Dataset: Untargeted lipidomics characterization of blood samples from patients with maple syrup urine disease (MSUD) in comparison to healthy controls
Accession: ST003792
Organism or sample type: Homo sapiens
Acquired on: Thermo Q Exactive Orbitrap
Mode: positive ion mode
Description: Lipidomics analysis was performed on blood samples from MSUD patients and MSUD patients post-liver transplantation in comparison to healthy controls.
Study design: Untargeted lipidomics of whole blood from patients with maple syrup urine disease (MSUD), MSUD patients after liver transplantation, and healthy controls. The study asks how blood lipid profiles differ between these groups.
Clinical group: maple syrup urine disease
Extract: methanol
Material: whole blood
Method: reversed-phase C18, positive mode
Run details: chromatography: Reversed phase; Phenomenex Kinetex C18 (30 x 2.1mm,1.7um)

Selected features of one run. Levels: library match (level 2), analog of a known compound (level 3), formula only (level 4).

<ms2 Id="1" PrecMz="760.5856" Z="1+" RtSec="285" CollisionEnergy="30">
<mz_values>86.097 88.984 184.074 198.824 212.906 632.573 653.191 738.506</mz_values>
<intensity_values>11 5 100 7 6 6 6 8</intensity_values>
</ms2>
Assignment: Level 3: PC 34:1 | C42H82NO8P | [M+H]+. Sum composition; the individual chains are not resolved.
Peaks:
  86.097 C5H12N+
  184.074 C5H15NO4P+

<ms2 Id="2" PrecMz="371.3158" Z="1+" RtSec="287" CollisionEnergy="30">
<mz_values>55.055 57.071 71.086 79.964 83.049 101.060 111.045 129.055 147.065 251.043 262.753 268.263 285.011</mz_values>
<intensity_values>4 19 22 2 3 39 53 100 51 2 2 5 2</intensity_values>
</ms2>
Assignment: C22H42O4, seen as [M+H]+. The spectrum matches Di(2-ethylhexyl) adipate, C(C)C(CCCC)COC(=O)CCCCC(=O)OCC(CC)CCCC (MSI level 2).
Peaks:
  55.055 C4H7+
  57.071 C4H9+
  71.086 C5H11+
  83.049 C5H7O+
  101.060 C5H9O2+
  111.045 C6H7O2+
  129.055 C6H9O3+
  147.065 C6H11O4+

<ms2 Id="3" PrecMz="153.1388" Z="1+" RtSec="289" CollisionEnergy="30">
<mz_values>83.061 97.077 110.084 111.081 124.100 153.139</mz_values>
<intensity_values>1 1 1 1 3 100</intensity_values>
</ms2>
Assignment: Ion formula C9H17N2+; adduct and structure open. Confidence 0.99.
Peaks:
  83.061 C4H7N2+ (loss of C5H10)
  97.077 C5H9N2+ (loss of C4H8)
  153.139 precursor

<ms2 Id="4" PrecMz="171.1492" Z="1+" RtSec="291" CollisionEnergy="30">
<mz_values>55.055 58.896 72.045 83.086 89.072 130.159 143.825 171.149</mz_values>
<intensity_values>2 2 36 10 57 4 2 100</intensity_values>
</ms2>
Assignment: Likely formula C9H18N2O ([M+H]+, ion C9H19N2O+). Confidence 0.94.
Peaks:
  55.055 C4H7+
  72.045 C3H6NO+ (loss of C6H13N)
  83.086 C6H11+ (loss of C3H8N2O)
  89.072 C3H9N2O+ (loss of C6H10)
  171.149 precursor
Structure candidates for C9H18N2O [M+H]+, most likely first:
  3-Cyclohexyl-1,1-dimethylurea, CN(C)C(=O)NC1CCCCC1, p=27%
  not listed, p=73%

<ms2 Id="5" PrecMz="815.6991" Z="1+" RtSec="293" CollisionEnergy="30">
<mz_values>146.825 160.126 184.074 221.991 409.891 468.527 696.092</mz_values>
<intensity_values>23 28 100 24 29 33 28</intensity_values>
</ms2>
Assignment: Fragments are those of a sphingomyelin. Mass fits SM 42:1;O2, C47H95N2O6P, as [M+H]+.
Peaks:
  184.074 C5H15NO4P+

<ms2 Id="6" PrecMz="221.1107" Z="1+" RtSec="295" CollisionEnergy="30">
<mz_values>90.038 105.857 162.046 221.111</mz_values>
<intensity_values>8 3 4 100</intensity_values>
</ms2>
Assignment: [M+H]+ of C12H16N2S: Xylazine, Cc1cccc(C)c1NC1=NCCCS1. Confidence 0.90.
Peaks:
  90.038 C3H8NS+
  221.111 precursor
Structure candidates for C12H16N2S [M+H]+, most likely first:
  Xylazine, Cc1cccc(C)c1NC1=NCCCS1, p=90%
  not listed, p=10%

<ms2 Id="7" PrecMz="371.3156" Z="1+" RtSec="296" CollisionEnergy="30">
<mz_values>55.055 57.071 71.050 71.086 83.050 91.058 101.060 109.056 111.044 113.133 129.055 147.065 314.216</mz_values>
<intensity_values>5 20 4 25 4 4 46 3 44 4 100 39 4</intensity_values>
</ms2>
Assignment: Level 2: Di(2-ethylhexyl) adipate | C22H42O4 | [M+H]+ | CCCCC(CC)COC(=O)CCCCC(=O)OCC(CC)CCCC.
Peaks:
  55.055 C4H7+
  57.071 C4H9+
  71.086 C5H11+
  83.050 C5H7O+
  101.060 C5H9O2+
  111.044 C6H7O2+
  129.055 C6H9O3+
  147.065 C6H11O4+

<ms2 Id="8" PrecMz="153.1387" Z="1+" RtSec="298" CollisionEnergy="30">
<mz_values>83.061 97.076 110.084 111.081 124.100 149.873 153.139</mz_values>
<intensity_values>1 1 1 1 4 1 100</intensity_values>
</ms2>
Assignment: Ion formula C9H17N2+; adduct and structure open. Confidence 0.99.
Peaks:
  83.061 C4H7N2+ (loss of C5H10)
  97.076 C5H9N2+ (loss of C4H8)
  153.139 precursor

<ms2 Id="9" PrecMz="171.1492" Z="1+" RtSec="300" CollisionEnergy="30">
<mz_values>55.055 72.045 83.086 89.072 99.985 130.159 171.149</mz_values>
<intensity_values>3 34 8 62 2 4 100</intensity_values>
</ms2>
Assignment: Likely formula C9H18N2O ([M+H]+, ion C9H19N2O+). Confidence 0.94.
Peaks:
  55.055 C4H7+
  72.045 C3H6NO+ (loss of C6H13N)
  83.086 C6H11+ (loss of C3H8N2O)
  89.072 C3H9N2O+ (loss of C6H10)
  171.149 precursor
Structure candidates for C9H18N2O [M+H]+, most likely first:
  3-Cyclohexyl-1,1-dimethylurea, CN(C)C(=O)NC1CCCCC1, p=27%
  not listed, p=73%
